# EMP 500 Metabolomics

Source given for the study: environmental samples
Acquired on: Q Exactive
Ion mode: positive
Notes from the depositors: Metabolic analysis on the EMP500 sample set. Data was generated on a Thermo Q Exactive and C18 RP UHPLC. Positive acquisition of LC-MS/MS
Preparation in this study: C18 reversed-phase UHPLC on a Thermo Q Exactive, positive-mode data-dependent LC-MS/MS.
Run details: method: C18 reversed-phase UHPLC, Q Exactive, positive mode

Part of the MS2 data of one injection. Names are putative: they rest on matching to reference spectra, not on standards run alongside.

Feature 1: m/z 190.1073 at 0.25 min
Strong: 60.081 [C3H10N+ loss of C5H6O4]; 85.028 [C4H5O2+ loss of C4H11NO2]; 190.107 [C8H16NO4+ (precursor)]
Medium: 72.081 [C4H10N+ loss of C4H6O4]; 112.076 [C6H10NO+ loss of C2H6O3]; 126.091 [C7H12NO+ loss of CH2O2 + H2O]; 130.050 [C5H8NO3+ loss of C3H8O]; 131.034 [C5H7O4+ loss of C3H9N]
Weak: 59.073; 70.065 [C4H8N+ loss of C4H8O4]; 74.060 [C3H8NO+ loss of C5H8O3]; 84.081 [C5H10N+ loss of C3H6O4]; 85.065 [C5H9O+ loss of C3H7NO3]; 86.096 [C5H12N+ loss of C3H4O4]; 102.091 [C5H12NO+ loss of C3H4O3]; 144.102 [C7H14NO2+ loss of CH2O2]; 144.138; 172.097 [C8H14NO3+ loss of H2O]
Which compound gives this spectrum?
Composition C8H16NO4+; not identified further. Confidence 1.00.

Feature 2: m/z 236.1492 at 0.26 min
Strong: 236.149 [C10H22NO5+ (precursor)]
Medium: 118.086 [C5H12NO2+ loss of C5H10O3]; 218.139 [C10H20NO4+ loss of H2O]
Weak: 57.034 [C3H5O+ loss of C7H17NO4]; 58.066 [C3H8N+ loss of C7H14O5]; 59.073; 60.081 [C3H10N+ loss of C7H12O5]; 75.044 [C3H7O2+ loss of C7H15NO3]; 86.096 [C5H12N+ loss of C5H10O5]; 87.044 [C4H7O2+ loss of C6H15NO3]; 104.107 [C5H14NO+ loss of C5H8O4]; 119.090; 138.055 [C7H8NO2+ loss of C3H14O3]; 146.060; 172.943; 190.953; 195.959; 213.969
Which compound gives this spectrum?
Ion formula probably C10H22NO5+. Confidence 0.88.

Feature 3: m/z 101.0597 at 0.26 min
Strong: 55.055 [C4H7+ loss of CH2O2]; 56.050
Medium: 56.965; 59.050 [C3H7O+ loss of C2H2O]; 83.049 [C5H7O+ loss of H2O]; 84.045; 101.060 [C5H9O2+ (precursor)]
Weak: 72.081; 79.018; 84.081
Which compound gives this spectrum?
Likely formula C5H8O2 ([M+H]+, ion C5H9O2+). Confidence 0.98.
Candidates for C5H8O2 [M+H]+, with the chance of each: 5-valerolactone, O=C1CCCCO1, p=0.25 | 4-pentenoic acid, C=CCCC(=O)O, p=0.05 | Gamma-Valerolactone, CC1CCC(=O)O1, p=0.05 | Glutaraldehyde, O=CCCCC=O, p=0.03 | something else, p=0.62

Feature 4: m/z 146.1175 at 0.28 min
Strong: 60.081 [C3H10N+ loss of C4H6O2]; 87.044 [C4H7O2+ loss of C3H9N]; 146.118 [C7H16NO2+ (precursor)]
Which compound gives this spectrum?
Composition C7H16NO2+; not identified further. Confidence 1.00.

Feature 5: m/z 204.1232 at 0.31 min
Strong: 72.081 [C4H10N+ loss of C5H8O4]; 85.029 [C4H5O2+ loss of C5H13NO2]
Medium: 60.045 [C2H6NO+ loss of C7H12O3]; 60.081 [C3H10N+ loss of C6H8O4]; 70.065 [C4H8N+ loss of C5H10O4]; 84.045 [C4H6NO+ loss of C5H12O3]; 84.960; 86.097 [C5H12N+ loss of C4H6O4]; 100.076 [C5H10NO+ loss of C4H8O3]; 116.071 [C5H10NO2+ loss of C4H8O2]; 126.055 [C6H8NO2+ loss of C3H10O2]; 128.071 [C6H10NO2+ loss of C3H8O2]; 138.055 [C7H8NO2+ loss of C2H10O2]; 144.066 [C6H10NO3+ loss of C3H8O]; 145.050 [C6H9O4+ loss of C3H9N]; 146.027; 158.026; 204.122 [C9H18NO4+ (precursor)]
What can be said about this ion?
Composition C9H18NO4+; not identified further. Confidence 1.00.

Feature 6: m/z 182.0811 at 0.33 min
Strong: 136.076 [C8H10NO+ loss of CH2O2]; 165.055 [C9H9O3+ loss of NH3]
Medium: 119.049 [C8H7O+ loss of CH5NO2]; 123.044 [C7H7O2+ loss of C2H5NO]; 147.044 [C9H7O2+ loss of H2O + NH3]; 182.083 [C9H12NO3+ (precursor)]
Weak: 69.034; 91.054 [C7H7+ loss of C2H5NO3]; 137.079
Identity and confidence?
C9H11NO3, seen as [M+H]+. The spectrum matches Tyrosine, NC(Cc1ccc(O)cc1)C(=O)O (MSI level 2).

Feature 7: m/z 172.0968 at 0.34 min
Strong: 70.065 [C4H8N+ loss of C4H6O3]; 84.960; 105.003; 114.055 [C5H8NO2+ loss of C3H6O]; 116.071 [C5H10NO2+ loss of C3H4O]; 128.071 [C6H10NO2+ loss of C2H4O]
Medium: 56.965; 68.050 [C4H6N+ loss of C4H8O3]; 72.081 [C4H10N+ loss of C4H4O3]; 84.045 [C4H6NO+ loss of C4H8O2]; 86.097 [C5H12N+ loss of C3H2O3]; 102.970; 112.076 [C6H10NO+ loss of C2H4O2]; 126.091 [C7H12NO+ loss of CH2O2]; 128.951; 137.060 [C8H9O2+ loss of H2O + NH3]; 146.961; 172.097 [C8H14NO3+ (precursor)]
Annotation?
Likely formula C8H13NO3 ([M+H]+, ion C8H14NO3+). Confidence 0.90.
Candidates for C8H13NO3 [M+H]+, with the chance of each: diethadione, CCC1(CC)COC(=O)NC1=O, p=0.07 | 1-(3-hydroxyprop-2-enyl)pyrrolidine-2-carboxylic acid, O=C(O)C1CCCN1CC=CO, p=0.04 | something else, p=0.89

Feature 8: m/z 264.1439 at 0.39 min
Strong: 86.097 [C5H12N+ loss of C6H10O6]; 200.128 [C10H18NO3+ loss of CH2O2 + H2O]; 228.123 [C11H18NO4+ loss of 2 H2O]; 246.134 [C11H20NO5+ loss of H2O]
Medium: 131.058; 132.102 [C6H14NO2+ loss of C5H8O4]; 182.118 [C10H16NO2+ loss of CH6O4]; 218.139 [C10H20NO4+ loss of CH2O2]
Weak: 87.031; 98.096 [C6H12N+ loss of C5H10O6]; 122.071; 154.050; 164.107 [C10H14NO+ loss of CH8O5]; 201.125; 210.113 [C11H16NO3+ loss of 3 H2O]; 220.090; 247.136; 264.145 [C11H22NO6+ (precursor)]
What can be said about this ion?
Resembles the [M+H]+ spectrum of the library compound (CC(C)CC(NC(C=O)C(O)C(O)C(O)CO)C(=O)O, m/z 294.1547); the precursor differs by -CH2O. So [M+H]+ of C11H21NO6. The formula is firmer than the structure.

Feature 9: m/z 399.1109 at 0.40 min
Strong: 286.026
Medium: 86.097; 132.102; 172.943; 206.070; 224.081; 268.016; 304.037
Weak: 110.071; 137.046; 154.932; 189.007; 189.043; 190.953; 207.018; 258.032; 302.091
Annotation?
Unassigned.

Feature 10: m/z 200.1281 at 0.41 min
Strong: 84.081 [C5H10N+ loss of C5H8O3]; 128.071 [C6H10NO2+ loss of C4H8O]; 154.086 [C8H12NO2+ loss of C2H6O]; 200.128 [C10H18NO3+ (precursor)]
Medium: 70.065 [C4H8N+ loss of C6H10O3]; 82.065 [C5H8N+ loss of C5H10O3]; 86.097 [C5H12N+ loss of C5H6O3]; 114.055 [C5H8NO2+ loss of C5H10O]; 119.049 [C8H7O+ loss of C2H11NO2]; 136.076 [C8H10NO+ loss of C2H8O2]; 138.091 [C8H12NO+ loss of C2H6O2]; 142.086 [C7H12NO2+ loss of C3H6O]; 156.102 [C8H14NO2+ loss of C2H4O]; 168.102 [C9H14NO2+ loss of CH4O]; 173.029; 182.081; 182.117 [C10H16NO2+ loss of H2O]; 191.040
Annotation?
Composition C10H18NO3+; not identified further. Confidence 0.99.

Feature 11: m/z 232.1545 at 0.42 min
Strong: 85.028 [C4H5O2+ loss of C7H17NO2]; 86.096 [C5H12N+ loss of C6H10O4]; 232.155 [C11H22NO4+ (precursor)]
Medium: 60.081 [C3H10N+ loss of C8H12O4]; 72.081 [C4H10N+ loss of C7H12O4]; 88.112 [C5H14N+ loss of C6H8O4]; 102.055 [C4H8NO2+ loss of C7H14O2]; 112.076 [C6H10NO+ loss of C5H12O3]; 172.097 [C8H14NO3+ loss of C3H8O]; 173.081 [C8H13O4+ loss of C3H9N]; 186.112 [C9H16NO3+ loss of C2H6O]; 214.144 [C11H20NO3+ loss of H2O]
Weak: 88.039 [C3H6NO2+ loss of C8H16O2]; 100.076 [C5H10NO+ loss of C6H12O3]; 142.086 [C7H12NO2+ loss of C4H10O2]; 154.086 [C8H12NO2+ loss of C3H10O2]; 163.028; 171.113
What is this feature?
Level 3: CAR 4:0 | C11H21NO4 | [M+H]+.

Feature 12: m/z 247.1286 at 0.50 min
Strong: 72.081 [C4H10N+ loss of C6H9NO5]; 88.112 [C5H14N+ loss of C5H5NO5]; 118.086 [C5H12NO2+ loss of C5H7NO3]; 166.086 [C9H12NO2+ loss of CH7NO3]
Medium: 70.065 [C4H8N+ loss of C6H11NO5]; 84.045 [C4H6NO+ loss of C6H13NO4]; 86.097 [C5H12N+ loss of C5H7NO5]; 87.055 [C3H7N2O+ loss of C7H12O4]; 104.053; 116.071 [C5H10NO2+ loss of C5H9NO3]; 130.050 [C5H8NO3+ loss of C5H11NO2]; 132.102 [C6H14NO2+ loss of C4H5NO3]; 141.102 [C7H13N2O+ loss of C3H6O4]; 184.097 [C9H14NO3+ loss of CH5NO2]; 187.108 [C8H15N2O3+ loss of C2H4O2]; 212.092 [C10H14NO4+ loss of H2O + NH3]; 229.118 [C10H17N2O4+ loss of H2O]; 247.130 [C10H19N2O5+ (precursor)]
Identity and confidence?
Likely formula C10H18N2O5 ([M+H]+, ion C10H19N2O5+). Likely class: Carboxylic acids and derivatives. Confidence 0.94.
Candidates for C10H18N2O5 [M+H]+, with the chance of each: gamma-glutamylvaline, CC(C)C(NC(=O)CCC(N)C(=O)O)C(=O)O, p=0.23 | 2-amino-5-[[(1S)-1-carboxybutyl]amino]-5-oxopentanoic acid, CCCC(NC(=O)CCC(N)C(=O)O)C(=O)O, p=0.17 | something else, p=0.60

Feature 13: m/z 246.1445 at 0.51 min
Strong: 72.081 [C4H10N+ loss of C6H10N2O4]; 86.097 [C5H12N+ loss of C5H8N2O4]; 87.055 [C3H7N2O+ loss of C7H13NO3]; 141.102 [C7H13N2O+ loss of C3H7NO3]; 166.086 [C9H12NO2+ loss of CH8N2O2]; 187.108 [C8H15N2O3+ loss of C2H5NO]; 212.092
Medium: 69.070 [C5H9+ loss of C5H11N3O4]; 84.045 [C4H6NO+ loss of C6H14N2O3]; 88.112 [C5H14N+ loss of C5H6N2O4]; 98.024 [C4H4NO2+ loss of C6H16N2O2]; 110.024 [C5H4NO2+ loss of C5H16N2O2]; 116.071 [C5H10NO2+ loss of C5H10N2O2]; 118.086 [C5H12NO2+ loss of C5H8N2O2]; 132.102 [C6H14NO2+ loss of C4H6N2O2]; 183.113 [C9H15N2O2+ loss of CH5NO2]; 200.139 [C9H18N3O2+ loss of CH2O2]; 229.118 [C10H17N2O4+ loss of NH3]
Annotation?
Likely formula C10H19N3O4 ([M+H]+, ion C10H20N3O4+). Likely class: Carboxylic acids and derivatives. Confidence 0.95.
Candidates for C10H19N3O4 [M+H]+, with the chance of each: Asparaginyl-Isoleucine, CCC(C)C(NC(=O)C(N)CC(N)=O)C(=O)O, p=0.18 | Asn-Leu, CC(C)CC(NC(=O)C(N)CC(N)=O)C(=O)O, p=0.04 | something else, p=0.78

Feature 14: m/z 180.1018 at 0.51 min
Strong: 137.060 [C8H9O2+ loss of C2H5N]; 162.091 [C10H12NO+ loss of H2O]; 180.102 [C10H14NO2+ (precursor)]
Medium: 84.081 [C5H10N+ loss of C5H4O2]; 86.096; 134.096 [C9H12N+ loss of CH2O2]; 163.123
Weak: 70.065 [C4H8N+ loss of C6H6O2]; 73.029 [C3H5O2+ loss of C7H9N]; 85.028 [C4H5O2+ loss of C6H9N]; 100.076 [C5H10NO+ loss of C5H4O]; 111.968; 121.065 [C8H9O+ loss of C2H5NO]; 128.054; 135.091; 146.065; 153.066; 163.087
What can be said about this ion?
Likely formula C10H13NO2 ([M+H]+, ion C10H14NO2+). Confidence 0.74.
Candidates for C10H13NO2 [M+H]+, with the chance of each: N-Methylnorsalsolinol, CN1CCc2cc(O)c(O)cc2C1, p=0.15 | something else, p=0.85

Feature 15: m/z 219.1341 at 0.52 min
Strong: 60.045 [C2H6NO+ loss of C7H13NO3]; 86.097 [C5H12N+ loss of C4H7NO4]; 132.102 [C6H14NO2+ loss of C3H5NO2]; 173.129 [C8H17N2O2+ loss of CH2O2]
Medium: 90.055 [C3H8NO2+ loss of C6H11NO2]; 144.102; 202.144; 219.134 [C9H19N2O4+ (precursor)]
Weak: 72.081 [C4H10N+ loss of C5H9NO4]; 87.055 [C3H7N2O+ loss of C6H12O3]; 128.107 [C7H14NO+ loss of C2H5NO3]; 146.081; 201.123 [C9H17N2O3+ loss of H2O]; 202.108 [C9H16NO4+ loss of NH3]
What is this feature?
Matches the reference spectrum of Serylleucine. Formula C9H18N2O4, ion [M+H]+, structure CC(C)CC(NC(=O)C(N)CO)C(=O)O. Alternative with the same formula: Ser-Ile (CCC(C)C(NC(=O)C(N)CO)C(=O)O). Compound class: Carboxylic acids and derivatives.

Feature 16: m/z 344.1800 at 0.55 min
Strong: 70.065 [C4H8N+]; 72.081 [C4H10N+]; 116.071 [C5H10NO2+]; 118.086 [C5H12NO2+]; 181.097 [C9H13N2O2+ loss of C6H13NO4]; 209.092 [C10H13N2O3+ loss of C5H13NO3]
Medium: 84.045 [C4H6NO+]; 86.097 [C5H12N+]; 201.123 [C9H17N2O3+ loss of C6H9NO3]; 215.139 [C10H19N2O3+ loss of C5H7NO3]; 229.118 [C10H17N2O4+ loss of C5H9NO2]; 231.097 [C9H15N2O5+ loss of C6H11NO]
Weak: 102.055 [C4H8NO2+]; 129.102 [C6H13N2O+]; 183.113 [C9H15N2O2+ loss of C6H11NO4]; 227.103 [C10H15N2O4+ loss of C5H11NO2]; 230.114 [C9H16N3O4+ loss of C6H10O2]; 326.171 [C15H24N3O5+ loss of H2O]
What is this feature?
Likely formula C15H25N3O6 ([M+H]+, ion C15H26N3O6+). Likely class: Carboxylic acids and derivatives. Confidence 0.97.
Candidates for C15H25N3O6 [M+H]+, with the chance of each: Glu-Val-Pro, CC(C)C(NC(=O)C(N)CCC(=O)O)C(=O)N1CCCC1C(=O)O, p=0.30 | something else, p=0.70

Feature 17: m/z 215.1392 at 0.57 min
Strong: 72.081 [C4H10N+ valine immonium]; 116.071 [C5H10NO2+ (piece *N1CCCC1C(=O)O)]
Medium: 70.065 [C4H8N+ pyrrolinium (proline/pyrrolidine immonium)]; 128.071; 215.139 [C10H19N2O3+ (precursor)]
Best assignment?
Neutral formula C10H18N2O3 ([M+H]+); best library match Valylproline, SMILES C(=O)(O)C1CCCN1C(=O)C(N)C(C)C.

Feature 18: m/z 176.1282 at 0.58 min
Strong: 98.096 [C6H12N+ loss of C2H6O3]; 116.107 [C6H14NO+ loss of C2H4O2]
Medium: 81.070 [C6H9+ loss of C2H9NO3]; 88.039 [C3H6NO2+ loss of C5H12O]; 95.086 [C7H11+ loss of CH7NO3]; 100.112 [C6H14N+ loss of C2H4O3]; 112.112 [C7H14N+ loss of CH2O2 + H2O]; 123.080 [C8H11O+ loss of 2 H2O + NH3]; 140.107 [C8H14NO+ loss of 2 H2O]; 141.091 [C8H13O2+ loss of H2O + NH3]; 158.118 [C8H16NO2+ loss of H2O]; 160.076; 176.128 [C8H18NO3+ (precursor)]
Weak: 70.065 [C4H8N+ loss of C4H10O3]; 97.065 [C6H9O+ loss of C2H9NO2]; 99.080 [C6H11O+ loss of C2H7NO2]; 128.951; 146.961
What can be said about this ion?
Likely formula C8H17NO3 ([M+H]+, ion C8H18NO3+). Confidence 0.97.
Candidates for C8H17NO3 [M+H]+, with the chance of each: CCCCC(O)C(N)CC(=O)O (in silico), p=0.05 | Statine, CC(C)CC(N)C(O)CC(=O)O, p=0.05 | something else, p=0.90

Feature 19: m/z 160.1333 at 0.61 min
Strong: 100.076 [C5H10NO+ loss of C3H8O]
Medium: 100.112 [C6H14N+ loss of C2H4O2]; 113.964; 131.974; 142.123 [C8H16NO+ loss of H2O]; 160.133 [C8H18NO2+ (precursor)]
Weak: 55.055 [C4H7+ loss of C4H11NO2]; 72.937; 90.055 [C3H8NO2+ loss of C5H10]; 90.948; 97.065 [C6H9O+ loss of C2H9NO]; 97.101 [C7H13+ loss of CH5NO2]; 101.060 [C5H9O2+ loss of C3H9N]; 114.091 [C6H12NO+ loss of C2H6O]; 114.128 [C7H16N+ loss of CH2O2]; 125.060; 132.081; 142.086
What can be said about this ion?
Composition C8H18NO2+; not identified further. Confidence 0.99.

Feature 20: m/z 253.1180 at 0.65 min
Strong: 60.045 [C2H6NO+ loss of C10H11NO3]; 120.081 [C8H10N+ phenylalanine immonium]; 166.086 [C9H12NO2+ (piece *NC(Cc1ccccc1)C(=O)O)]
Medium: 207.113 [C11H15N2O2+ loss of CH2O2]; 253.118 [C12H17N2O4+ (precursor)]
Weak: 83.060; 86.097 [C5H12N+ loss of C7H5NO4]; 87.055 [C3H7N2O+ loss of C9H10O3]; 137.071; 162.091 [C10H12NO+ loss of C2H5NO3]; 235.108 [C12H15N2O3+ loss of H2O]; 235.145
What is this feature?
Neutral formula C12H16N2O4 ([M+H]+); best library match Ser-phe, SMILES NC(CO)C(=O)NC(Cc1ccccc1)C(=O)O.
